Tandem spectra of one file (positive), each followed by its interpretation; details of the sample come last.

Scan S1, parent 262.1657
minor, up to 25%:
59.050 [C3H7O+] 70.065 97.065 [C6H9O+] 111.044 [C6H7O2+] 116.071 120.081 121.101 [C9H13+] 123.081 [C8H11O+] 167.107 [C10H15O2+ (C2H9NO3 lost)] 170.090 191.107 [C12H15O2+ (H9NO3 lost)] 227.129 [C12H19O4+ (H2O + NH3 lost)] 244.145 245.128
major, over 25%:
101.060 [C5H9O2+] 109.065 [C7H9O+] 169.086 [C9H13O3+ (C3H11NO2 lost)]
Best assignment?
Ion C12H24NO5+, likely [M+NH4]+ of C12H20O5; structure open. Retention 2.1 min.

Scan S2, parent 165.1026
minor, up to 25%:
68.050 [C4H6N+ (C5H7NO lost)] 70.065 [C4H8N+ (C5H5NO lost)] 81.034 [C5H5O+ (C4H8N2 lost)] 83.897 85.076 [C4H9N2+ (C5H4O lost)] 96.081 [C6H10N+ (C3H3NO lost)] 98.060 [C5H8NO+ (C4H5N lost)] 106.065 [C7H8N+ (C2H5NO lost)] 108.044 [C6H6NO+ (C3H7N lost)] 108.081 [C7H10N+ (C2H3NO lost)] 109.076 [C6H9N2+ (C3H4O lost)] 120.081 [C8H10N+ (CH3NO lost)] 121.065 [C8H9O+ (CH4N2 lost)] 122.097 [C8H12N+ (HNCO lost)] 123.081 [C8H11O+ (CH2N2 lost)] 123.092 [C7H11N2+ (C2H2O lost)] 124.076 [C7H10NO+ (C2H3N lost)] 124.084 136.076 [C8H10NO+ (CH3N lost)] 137.071 [C7H9N2O+ (C2H4 lost)] 137.108 [C8H13N2+ (CO lost)] 138.092 [C8H12NO+ (HCN lost)] 148.076 [C9H10NO+ (NH3 lost)] 148.113
major, over 25%:
165.103 [precursor]
What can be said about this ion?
The ion is C9H13N2O+. Retention 2.1 min.

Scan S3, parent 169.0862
minor, up to 25%:
69.034 [C4H5O+] 99.081 [C6H11O+ (C3H2O2 lost)] 99.092 107.085 [C8H11+ (CH2O3 lost)] 110.068 113.107 123.072 124.084 127.076 [C7H11O2+ (C2H2O lost)] 141.092 [C8H13O2+ (CO lost)] 151.076 [C9H11O2+ (H2O lost)] 152.108 169.088 [precursor]
major, over 25%:
81.070 [C6H9+ (C3H4O3 lost)] 109.065 [C7H9O+ (C2H4O2 lost)] 111.044 [C6H7O2+ (C3H6O lost)] 123.081 [C8H11O+ (CH2O2 lost)]
What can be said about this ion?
The ion is C9H13O3+. Retention 2.1 min.

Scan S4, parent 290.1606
minor, up to 25%:
70.066 101.060 [C5H9O2+] 109.065 [C7H9O+] 111.044 [C6H7O2+] 121.101 [C9H13+] 123.081 [C8H11O+] 123.117 [C9H15+] 139.113 [C9H15O+] 157.123 [C9H17O2+] 167.107 [C10H15O2+] 170.090 185.118 [C10H17O3+] 227.128 [C12H19O4+ (CH5NO2 lost)] 237.112 [C13H17O4+ (2 H2O + NH3 lost)]
major, over 25%:
127.076 [C7H11O2+] 169.086 [C9H13O3+]
Identity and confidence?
Ion C13H24NO6+, likely [M+NH4]+ of C13H20O6; structure open. Retention 2.1 min.
Ranked candidates for C13H20O6 [M+NH4]+: 6,8-dioxotridecanedioic acid, O=C(O)CCCCC(=O)CC(=O)CCCCC(=O)O: 0.05; CCC1CC(=O)OC(C)CC(=O)OC(C)CC(=O)O1: 0.03; CC(C)(CC(=O)CC(=O)CC(C)(C)C(=O)O)C(=O)O (in silico): 0.03; other: 0.89

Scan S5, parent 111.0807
minor, up to 25%:
55.018 [C3H3O+ (C4H8 lost)] 55.055 [C4H7+ (C3H4O lost)] 68.050 68.983 69.070 [C5H9+ (C2H2O lost)] 81.070 [C6H9+ (CH2O lost)] 82.014 83.050 [C5H7O+ (C2H4 lost)] 83.086 [C6H11+ (CO lost)] 86.993 87.004 87.994 91.054 93.070 [C7H9+ (H2O lost)] 95.049 [C6H7O+ (CH4 lost)] 100.024 105.003 106.004
major, over 25%:
111.081 [precursor]
Which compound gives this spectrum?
The ion is C7H11O+. Retention 2.1 min.

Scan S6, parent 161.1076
minor, up to 25%:
84.960 91.054 [C7H7+ (C3H6N2 lost)] 101.950 116.071 118.123 119.961 133.076 [C8H9N2+ (C2H4 lost)] 144.081 [C10H10N+ (NH3 lost)]
major, over 25%:
120.081 [C8H10N+ (C2H3N lost)] 161.107 [precursor]
What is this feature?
The ion is C10H13N2+. Retention 2.2 min.

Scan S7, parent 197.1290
minor, up to 25%:
98.060 [C5H8NO+ (C5H9NO lost)] 150.092 [C9H12NO+ (CH5NO lost)] 151.087 [C8H11N2O+ (C2H6O lost)] 179.155
major, over 25%:
69.034 [C4H5O+] 70.066 [C4H8N+] 72.081 [C4H10N+] 83.049 [C5H7O+] 84.045 [C4H6NO+] 84.081 [C5H10N+] 86.097 [C5H12N+] 95.085 [C7H11+] 101.035 [C3H5N2O2+ (C7H12 lost)] 112.076 [C6H10NO+ (C4H7NO lost)] 123.081 [C8H11O+ (C2H6N2O lost)] 126.055 [C6H8NO2+ (C4H9N lost)] 129.103 [C6H13N2O+ (C4H4O lost)] 137.096 [C9H13O+ (CH4N2O lost)] 138.092 [C8H12NO+ (C2H5NO lost)] 139.076 [C8H11O2+ (C2H6N2 lost)] 152.107 [C9H14NO+ (CH3NO lost)] 155.118 [C8H15N2O+ (C2H2O lost)] 165.103 [C9H13N2O+ (CH4O lost)] 169.134 [C9H17N2O+ (CO lost)] 179.118 [C10H15N2O+ (H2O lost)] 180.102 [C10H14NO2+ (NH3 lost)] 180.139 197.130 [precursor]
Which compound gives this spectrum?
Ion formula probably C10H17N2O2+. Retention 2.2 min.

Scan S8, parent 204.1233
minor, up to 25%:
81.070 [C6H9+] 84.081 111.044 [C6H7O2+ (C3H11NO2 lost)] 123.081 [C8H11O+ (CH7NO3 lost)] 127.076 [C7H11O2+ (C2H7NO2 lost)] 141.091 [C8H13O2+ (CH5NO2 lost)]
major, over 25%:
109.065 [C7H9O+ (C2H9NO3 lost)] 169.086 [C9H13O3+ (H2O + NH3 lost)]
What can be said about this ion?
The ion is C9H18NO4+. Class: Lactones. Retention 2.2 min.

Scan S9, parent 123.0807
minor, up to 25%:
67.055 [C5H7+ (C3H4O lost)] 79.054 [C6H7+ (C2H4O lost)] 80.050 81.070 [C6H9+ (C2H2O lost)] 95.086 [C7H11+ (CO lost)] 107.073
major, over 25%:
123.081 [precursor]
Which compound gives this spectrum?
The ion is C8H11O+. Retention 2.2 min.

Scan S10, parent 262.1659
minor, up to 25%:
68.050 70.066 86.060 97.065 [C6H9O+] 111.044 [C6H7O2+] 115.087 121.085 121.101 [C9H13+] 123.081 [C8H11O+] 141.092 [C8H13O2+] 167.106 [C10H15O2+ (C2H9NO3 lost)] 170.090 215.118 227.127 [C12H19O4+ (H2O + NH3 lost)]
major, over 25%:
101.060 [C5H9O2+] 109.065 [C7H9O+] 120.081 169.086 [C9H13O3+ (C3H11NO2 lost)]
What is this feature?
The ion is C12H24NO5+. Retention 2.2 min.

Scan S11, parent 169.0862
minor, up to 25%:
69.034 [C4H5O+] 79.054 [C6H7+ (C3H6O3 lost)] 110.069 127.076 [C7H11O2+ (C2H2O lost)] 128.020 151.076 [C9H11O2+ (H2O lost)] 169.087 [precursor]
major, over 25%:
81.070 [C6H9+ (C3H4O3 lost)] 109.065 [C7H9O+ (C2H4O2 lost)] 111.044 [C6H7O2+ (C3H6O lost)] 123.081 [C8H11O+ (CH2O2 lost)]
Which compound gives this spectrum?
The ion is C9H13O3+. Retention 2.2 min.

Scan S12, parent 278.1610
minor, up to 25%:
55.055 [C4H7+] 57.034 [C3H5O+] 69.070 [C5H9+] 70.066 86.097 95.086 [C7H11+] 101.060 [C5H9O2+] 109.065 [C7H9O+] 111.044 [C6H7O2+] 120.081 123.081 [C8H11O+] 125.060 [C7H9O2+] 127.087 143.071 [C7H11O3+] 165.091 [C10H13O2+] 167.119 169.086 [C9H13O3+]
major, over 25%:
97.065 [C6H9O+] 115.076 [C6H11O2+]
Which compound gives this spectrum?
Ion C12H24NO6+, likely [M+NH4]+ of C12H20O6; structure open. Retention 2.2 min.

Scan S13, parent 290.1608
minor, up to 25%:
70.065 86.060 97.065 [C6H9O+] 101.060 [C5H9O2+] 109.065 [C7H9O+] 111.044 [C6H7O2+] 121.101 [C9H13+] 123.081 [C8H11O+] 139.112 [C9H15O+] 157.123 [C9H17O2+] 167.107 [C10H15O2+] 170.090 185.117 [C10H17O3+] 191.107 [C12H15O2+ (CH9NO4 lost)] 219.102 [C13H15O3+ (H9NO3 lost)] 227.128 [C12H19O4+ (CH5NO2 lost)]
major, over 25%:
127.076 [C7H11O2+] 169.086 [C9H13O3+]
Annotation?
Ion C13H24NO6+, likely [M+NH4]+ of C13H20O6; structure open. Retention 2.2 min.
Ranked candidates for C13H20O6 [M+NH4]+: 6,8-dioxotridecanedioic acid, O=C(O)CCCCC(=O)CC(=O)CCCCC(=O)O: 0.05; CCC1CC(=O)OC(C)CC(=O)OC(C)CC(=O)O1: 0.03; CC(C)(CC(=O)CC(=O)CC(C)(C)C(=O)O)C(=O)O (in silico): 0.03; other: 0.89

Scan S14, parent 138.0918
minor, up to 25%:
56.003
major, over 25%:
55.018 [C3H3O+ (C5H9N lost)] 55.055 [C4H7+ (C4H5NO lost)] 67.055 [C5H7+ (C3H5NO lost)] 69.070 [C5H9+ (C3H3NO lost)] 70.065 [C4H8N+ (C4H4O lost)] 81.070 [C6H9+ (C2H3NO lost)] 83.049 [C5H7O+ (C3H5N lost)] 85.040 86.096 93.070 [C7H9+ (CH3NO lost)] 95.086 [C7H11+ (HNCO lost)] 96.081 [C6H10N+ (C2H2O lost)] 97.040 97.065 [C6H9O+ (C2H3N lost)] 111.081 [C7H11O+ (HCN lost)] 111.969 122.060 [C7H8NO+ (CH4 lost)] 123.081
Which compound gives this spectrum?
The ion is C8H12NO+. Retention 2.2 min.

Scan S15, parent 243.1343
minor, up to 25%:
129.066 [C5H9N2O2+] 141.066
major, over 25%:
84.045 [C4H6NO+] 86.097 [C5H12N+] 132.102 [C6H14NO2+] 197.129 [C10H17N2O2+ (CH2O2 lost)]
Which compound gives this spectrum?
Level 3: related to the [M+H]+ ion of Pyroglutamylvaline, CC(C)C(NC(=O)C1CCC(=O)N1)C(=O)O, with +CH2 (+14.0157 Da). Likely C11H18N2O4, observed as [M+H]+. Likely change: one more CH2 (methylated form or homolog). The formula is firmer than the structure. Retention 2.3 min.

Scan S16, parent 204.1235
minor, up to 25%:
81.070 [C6H9+] 84.081 108.044 110.068 111.044 [C6H7O2+ (C3H11NO2 lost)] 123.081 [C8H11O+ (CH7NO3 lost)] 127.076 [C7H11O2+ (C2H7NO2 lost)] 141.091 [C8H13O2+ (CH5NO2 lost)] 170.090 187.098 [C9H15O4+ (NH3 lost)]
major, over 25%:
109.065 [C7H9O+ (C2H9NO3 lost)] 169.086 [C9H13O3+ (H2O + NH3 lost)]
Annotation?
Ion C9H18NO4+, likely [M+NH4]+ of C9H14O4; structure open. Class: Lactones. Retention 2.3 min.
Ranked candidates for C9H14O4 [M+NH4]+: 3-(2,2-dimethyl-5-oxooxolan-3-yl)propanoic acid, CC1(C)OC(=O)CC1CCC(=O)O: 0.06; 3-hydroxy-5,5-dimethyl-3-(2-oxopropyl)oxolan-2-one, CC(=O)CC1(O)CC(C)(C)OC1=O: 0.04; other: 0.90

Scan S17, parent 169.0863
minor, up to 25%:
55.055 [C4H7+] 69.070 [C5H9+] 70.065 82.073 85.065 [C5H9O+ (C4H4O2 lost)] 86.060 97.065 [C6H9O+ (C3H4O2 lost)] 100.112 109.065 [C7H9O+ (C2H4O2 lost)] 110.068 111.045 [C6H7O2+ (C3H6O lost)] 124.084 138.092 139.087 152.107 153.055 [C8H9O3+ (CH4 lost)] 153.091
major, over 25%:
83.086 [C6H11+ (C3H2O3 lost)] 93.070 [C7H9+ (C2H4O3 lost)] 107.086 [C8H11+ (CH2O3 lost)] 110.060 111.081 [C7H11O+ (C2H2O2 lost)] 125.096 [C8H13O+ (CO2 lost)]
Annotation?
The ion is C9H13O3+. Retention 2.3 min.

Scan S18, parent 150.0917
minor, up to 25%:
68.983 82.014 92.058 93.069 [C7H9+ (C2H3NO lost)] 95.060 100.024 110.009 123.056 123.081 [C8H11O+ (HCN lost)] 128.019 134.061 [C8H8NO+ (CH4 lost)]
major, over 25%:
91.054 [C7H7+ (C2H5NO lost)] 150.092 [precursor]
Identity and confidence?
The ion is C9H12NO+. Class: Benzene and substituted derivatives. Retention 2.3 min.

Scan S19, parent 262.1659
minor, up to 25%:
70.065 97.065 [C6H9O+] 111.044 [C6H7O2+] 120.081 121.101 [C9H13+] 123.081 [C8H11O+] 170.090 185.080 [C9H13O4+ (C3H11NO lost)] 227.129 [C12H19O4+ (H2O + NH3 lost)]
major, over 25%:
101.060 [C5H9O2+] 109.065 [C7H9O+] 169.086 [C9H13O3+ (C3H11NO2 lost)]
Which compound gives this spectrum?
Ion C12H24NO5+, likely [M+NH4]+ of C12H20O5; structure open. Retention 2.3 min.

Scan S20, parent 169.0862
minor, up to 25%:
69.034 [C4H5O+] 79.054 [C6H7+ (C3H6O3 lost)] 85.076 86.096 99.081 [C6H11O+ (C3H2O2 lost)] 107.085 110.060 110.068 127.076 [C7H11O2+ (C2H2O lost)] 151.075 [C9H11O2+ (H2O lost)]
major, over 25%:
81.070 [C6H9+ (C3H4O3 lost)] 109.065 [C7H9O+ (C2H4O2 lost)] 111.044 [C6H7O2+ (C3H6O lost)] 123.081 [C8H11O+ (CH2O2 lost)]
What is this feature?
The ion is C9H13O3+. Retention 2.3 min.

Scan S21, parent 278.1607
minor, up to 25%:
55.055 [C4H7+] 57.034 [C3H5O+] 59.050 [C3H7O+] 69.070 [C5H9+] 70.066 73.065 [C4H9O+] 98.068 101.060 [C5H9O2+] 109.065 [C7H9O+] 111.044 [C6H7O2+] 123.081 [C8H11O+] 165.091 [C10H13O2+] 169.086 [C9H13O3+]
major, over 25%:
97.065 [C6H9O+] 115.076 [C6H11O2+] 125.060 [C7H9O2+]
What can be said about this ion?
Ion C12H24NO6+, likely [M+NH4]+ of C12H20O6; structure open. Retention 2.3 min.

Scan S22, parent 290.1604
minor, up to 25%:
70.065 101.060 [C5H9O2+] 109.065 [C7H9O+] 111.044 [C6H7O2+] 121.102 [C9H13+] 123.081 [C8H11O+] 139.112 [C9H15O+] 157.123 [C9H17O2+] 167.107 [C10H15O2+] 185.118 [C10H17O3+] 191.106 227.128 [C12H19O4+ (CH5NO2 lost)] 237.113 [C13H17O4+ (2 H2O + NH3 lost)] 290.158 [precursor]
major, over 25%:
127.076 [C7H11O2+] 169.086 [C9H13O3+]
What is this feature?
The ion is C13H24NO6+. Retention 2.3 min.

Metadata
Organism: Homo sapiens
Mass spectrometer: Q Exactive
Material: tooth crown (enamel and dentin)
Treatment: peroxymonosulfate bleaching
Method: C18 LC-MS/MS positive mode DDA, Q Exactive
Study: phase 3 300 human teeth samples
MassIVE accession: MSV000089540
